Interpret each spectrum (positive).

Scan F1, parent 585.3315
130.0909 6
169.1307 4
185.1659 8
193.1012 4 C15H13+
201.1229 5 C9H17N2O3+
211.1526 20 C8H17N7+•
213.1598 6
214.1482 4
215.1370 16
223.1601 5
228.1164 6
228.1800 11
239.1471 5
255.1906 5 C11H23N6O+
256.1732 5
282.1920 12
284.1205 6 C7H18N5O7+
299.2143 13 C8H27N8O4+
300.2195 8
330.1664 4 C14H24N3O6+
354.1746 24
371.2019 100 C15H27N6O5+
372.2022 19 C18H30NO7+
373.2121 6
374.1466 8
486.2651 13 C20H36N7O7+
568.3132 4
585.3347 59 precursor
Interpretation: C25H45N8O8+; most likely C25H44N8O8 as [M+H]+. No structure assigned. Likely class: Polypeptides. (p = 0.94). Eluted at 170 s.
Candidates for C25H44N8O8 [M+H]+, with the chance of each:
CC(C)C(NC(=O)C1CCCN1C(=O)C(CC(=O)O)NC(=O)C(NC(=O)C(N)CCCNC(=N)N)C(C)C)C(=O)O (in silico): 0.17
not listed: 0.83

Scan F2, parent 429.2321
86.0939 5
110.0700 5 C5H8N3+
116.0692 3
120.0812 10 C8H10N+
125.0698 5 C6H9N2O+
131.0883 3
137.0770 3
143.1141 5
156.0763 4 C6H10N3O2+
167.0801 4 C8H11N2O2+
169.0985 3
169.1317 8
173.1299 3
185.0885 16
187.1021 6
195.0764 4
196.0580 3
213.0849 12
215.1035 5 C9H15N2O4+
215.1372 100 C10H19N2O3+
216.1419 14
225.1262 4
226.1293 4 C8H20NO6+
246.1127 5
253.1206 3
295.1296 11 C14H19N2O5+
365.1487 3
Interpretation: C19H33N4O7+; most likely C19H32N4O7 as [M+H]+. No structure assigned. Likely class: Polypeptides. (p = 0.92). Eluted at 173 s.
Candidates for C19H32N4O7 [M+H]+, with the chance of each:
CC(C)C(N)C(=O)NC(CC(=O)O)C(=O)N1CCCC1C(=O)NC(C(=O)O)C(C)C (in silico): 0.14
CC(C)C(NC(=O)C1CCCN1C(=O)C(NC(=O)C(N)CC(=O)O)C(C)C)C(=O)O (in silico): 0.03
not listed: 0.83

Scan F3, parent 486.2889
86.0955 3
157.0957 15
158.0977 4
167.0794 6
185.0921 21 C8H13N2O3+
185.1640 27 C10H21N2O+
186.1660 3
187.1076 100 C8H15N2O3+
188.1120 11
201.1231 6 C9H17N2O3+
213.1603 15 C11H21N2O2+
256.1246 3
274.1388 16 C11H20N3O5+
284.1185 3
Interpretation: C22H40N5O7+; most likely C22H39N5O7 as [M+H]+. No structure assigned. Likely class: Polypeptides. (p = 0.98). Eluted at 177 s.
Candidates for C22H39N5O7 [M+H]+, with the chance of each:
CC(C)CC(NC(=O)C(N)C(C)C)C(=O)NC(CO)C(=O)N1CCCC1C(=O)NC(C)C(=O)O: 0.30
CCC(C)C(NC(=O)C(N)C(C)C)C(=O)NC(CO)C(=O)N1CCCC1C(=O)NC(C)C(=O)O (in silico): 0.05
not listed: 0.65

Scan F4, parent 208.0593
89.0381 17 C7H5+
92.0493 12 C6H6N+
106.0669 8
107.0478 10 C7H7O+
115.0559 5
116.0498 100 C8H6N+
117.0529 11
133.0518 6
134.0598 49 C8H8NO+
144.0446 70 C9H6NO+
145.0451 6
148.0387 6 C8H6NO2+
159.0910 4
162.0537 51 C9H8NO2+
163.0562 10
Interpretation: C10H10NO4+; most likely C10H9NO4 as [M+H]+. No structure assigned. Likely class: Indoles and derivatives. (p = 0.96). Eluted at 179 s.
Candidates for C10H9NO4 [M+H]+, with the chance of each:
2-(7-hydroxy-2-oxo-1,3-dihydroindol-3-yl)acetic acid, O=C(O)CC1C(=O)Nc2c(O)cccc21: 0.14
2-(6-hydroxy-2-oxo-1,3-dihydroindol-3-yl)acetic acid, O=C(O)CC1C(=O)Nc2cc(O)ccc21: 0.05
2-(5-hydroxy-2-oxo-1,3-dihydroindol-3-yl)acetic acid, O=C(O)CC1C(=O)Nc2ccc(O)cc21 (in silico): 0.03
not listed: 0.78

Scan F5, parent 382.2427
84.0478 9
84.0842 11
86.0974 43
91.0581 14
93.0467 11
95.0625 13
102.0537 12
104.0519 10
110.0713 100 C5H8N3+
111.0751 11
111.0943 13
112.0858 14 C5H10N3+
114.0910 11 C6H12NO+
117.0707 10 C9H9+
120.0823 34
129.0994 11
136.0729 19
147.0474 9
156.0771 9 C6H10N3O2+
169.1331 9 C9H17N2O+
173.1279 26 C8H17N2O2+
178.0818 10 C5H12N3O4+
178.1299 45 C5H16N5O2+
206.1249 17 C6H16N5O3+
223.1538 36 C11H19N4O+
244.1622 18
251.1542 15 C17H19N2+
282.1093 10
Interpretation: Composition C18H32N5O4+; not identified further. (p = 0.97). Eluted at 183 s.
Candidates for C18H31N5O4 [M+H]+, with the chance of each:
CC(C)CC(N)C(=O)NC(Cc1cnc[nH]1)C(=O)NC(CC(C)C)C(=O)O: 0.15
CC(C)CC(NC(=O)C(CC(C)C)NC(=O)C(N)Cc1cnc[nH]1)C(=O)O: 0.15
CCC(C)C(NC(=O)C(N)Cc1cnc[nH]1)C(=O)NC(CC(C)C)C(=O)O: 0.12
CCC(C)C(NC(=O)C(NC(=O)C(N)Cc1cnc[nH]1)C(C)CC)C(=O)O: 0.10
CCC(C)C(NC(=O)C(Cc1cnc[nH]1)NC(=O)C(N)CC(C)C)C(=O)O: 0.07
not listed: 0.41

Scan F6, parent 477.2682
116.0704 35 C5H10NO2+
119.0466 5
133.0862 5
136.0747 100 C8H10NO+
137.0780 13
171.1478 49 C9H19N2O+
172.1509 4
199.1429 18 C10H19N2O2+
235.1411 5
279.1335 11 C14H19N2O4+
Interpretation: C24H37N4O6+; most likely C24H36N4O6 as [M+H]+. No structure assigned. (p = 0.99). Eluted at 192 s.
Candidates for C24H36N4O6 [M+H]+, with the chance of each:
CC(C)C(N)C(=O)NC(C(=O)NC(Cc1ccc(O)cc1)C(=O)N1CCCC1C(=O)O)C(C)C (in silico): 0.22
not listed: 0.78

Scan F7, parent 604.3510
87.0434 24 C4H7O2+
89.0597 38 C4H9O2+
99.0441 19 C5H7O2+
111.0448 24 C6H7O2+
125.0602 9 C7H9O2+
129.0551 14 C6H9O3+
129.1025 6
131.0704 11 C6H11O3+
133.0851 100 C6H13O3+
134.0924 6
137.0574 13
151.0953 6 C6H15O4+
155.0711 29
173.0818 12
175.0938 11
177.1083 35
187.1050 7
195.1228 13 C8H19O5+
199.0926 16
243.1215 6 C12H19O5+
261.1277 14 C19H17O+
287.1462 11
305.1559 21
306.1516 6
307.1675 6 C21H23O2+
349.1848 6
587.3229 23 C26H51O14+
588.3212 6 C25H50NO14+
Interpretation: C26H54NO14+; most likely C26H50O14 as [M+NH4]+. No structure assigned. (p = 0.93). Eluted at 206 s.

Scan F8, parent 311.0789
80.0469 3
92.0498 36 C6H6N+
93.0562 3
95.0514 4
96.0594 3
108.0446 60 C6H6NO+
109.0397 5
110.0621 4
119.0552 3
124.0510 3 C5H6N3O+
127.0527 6
133.0643 4
141.0530 23 C5H7N3O2+•
144.0064 3
154.0605 33 C6H8N3O2+
155.0692 6 C8H11O3+
156.0104 16 C6H6NO2S+
156.0770 100 C6H10N3O2+
157.0799 8
169.1050 4
173.0574 22 C9H7N3O+•
174.0547 5
218.0229 6 C6H8N3O4S+
236.0348 3
245.1042 5 C12H13N4O2+
311.0801 5 precursor
Interpretation: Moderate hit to Sulfadimethoxine, COc1cc(NS(=O)(=O)c2ccc(N)cc2)nc(OC)n1; C12H14N4O4S as [M+H]+. The formula is firmer than the structure. Ambiguous: Sulfadoxine (COc1ncnc(NS(=O)(=O)c2ccc(N)cc2)c1OC) fits too. Compound class: Benzene and substituted derivatives. Eluted at 260 s.

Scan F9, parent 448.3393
100.0764 4 C5H10NO+
128.0710 13 C6H10NO2+
161.1320 5 C12H17+
255.2078 4
273.2198 6 C19H29O+
430.3286 100 C27H44NO3+
431.3315 30
432.3339 4
Interpretation: Composition C27H46NO4+; not identified further. Likely class: Steroids and steroid derivatives. (p = 1.00). Eluted at 262 s.

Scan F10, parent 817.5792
136.0833 8
168.0978 5
170.0818 5
171.1001 6 C9H15O3+
173.1315 7 C13H17+
216.1760 4
241.1967 6
271.2111 5
281.1345 5
353.2502 5
355.2610 100 C24H35O2+
356.2621 15
357.2683 7
372.2479 6
373.2708 49 C24H37O3+
374.2739 26
376.2095 5
377.2095 5 C25H29O3+
391.2753 9
394.1755 4
394.2153 4
405.1772 5 C18H29O10+
407.1682 6 C21H27O8+
416.0475 5
427.2652 21 C23H39O7+
437.2263 4
591.3182 8 C32H47O10+
611.1926 5
Interpretation: Composition C48H81O10+; not identified further. (p = 0.98). Eluted at 289 s.

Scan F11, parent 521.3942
84.0791 20
105.0704 7 C8H9+
129.0678 9
129.1041 29
130.0874 24
135.1177 13
137.1288 8
145.0994 10
147.1124 57 C6H15N2O2+
148.1162 9
174.0941 8
175.1436 7 C8H19N2O2+
187.1472 8 C14H19+
189.1668 9
191.1421 7 C13H19O+
201.1633 11 C15H21+
211.1486 7 C16H19+
215.1406 7
215.1763 7 C11H23N2O2+
243.1738 7 C17H23O+
321.2587 27
339.2610 23
468.3540 7
485.3720 100 C30H49N2O3+
486.3775 27
503.3824 56 C30H51N2O4+
505.3876 15
521.3928 47 precursor
Interpretation: Lys-DCA, CC(CCC(=O)NC(CCCCN)C(=O)O)C1CCC2C3CCC4CC(O)CCC4(C)C3CC(O)C12C or a close isomer (C30H52N2O5, [M+H]+). Likely class: Steroids and steroid derivatives. (p = 0.92). Eluted at 301 s.
Candidates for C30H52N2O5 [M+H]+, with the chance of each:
Lys-DCA, CC(CCC(=O)NC(CCCCN)C(=O)O)C1CCC2C3CCC4CC(O)CCC4(C)C3CC(O)C12C: 0.14
CC(CCC(=O)NCCCCC(N)C(=O)O)C1CCC2C3CCC4CC(O)CCC4(C)C3CC(O)C12C: 0.03
not listed: 0.83

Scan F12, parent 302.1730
84.0801 11 C5H10N+
94.0397 6
103.0555 18
105.0327 7 C7H5O+
112.0766 39
113.0769 10
115.0530 11 C9H7+
123.0438 89 C7H7O2+
124.0509 16 C7H8O2+•
128.0632 7
131.0498 7 C9H7O+
134.0940 12
137.0810 9
138.0931 41
141.0699 100 C11H9+
142.0725 22
164.1042 38
169.0644 97 C12H9O+
170.0671 13
178.1211 20 C11H16NO+
179.1271 10
187.0724 18
197.0551 16
213.1018 7
215.1178 8
227.1137 10
243.1472 14
302.1690 21
Interpretation: C18H24NO3+; most likely C18H23NO3 as [M+H]+. No structure assigned. (p = 0.94). Eluted at 307 s.
Candidates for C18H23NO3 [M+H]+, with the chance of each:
O=C(C=CC=CCCc1ccc(O)c(O)c1)N1CCCCC1 (in silico): 0.11
not listed: 0.89

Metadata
Listed for the study as a whole: Homo sapiens, Bacteria
Mass spectrometer: Orbitrap Fusion
Preparation in this study: Fecal samples; TMT MS3 quantitative proteomics on Orbitrap Fusion; metabolomics by LC-MS/MS on Bruker Maxis qTOF.
Title: UC Severity Multiomics MSV000082094
Keywords: Ulcerative Colitis, Metaproteomics, Quantitative Proteomics
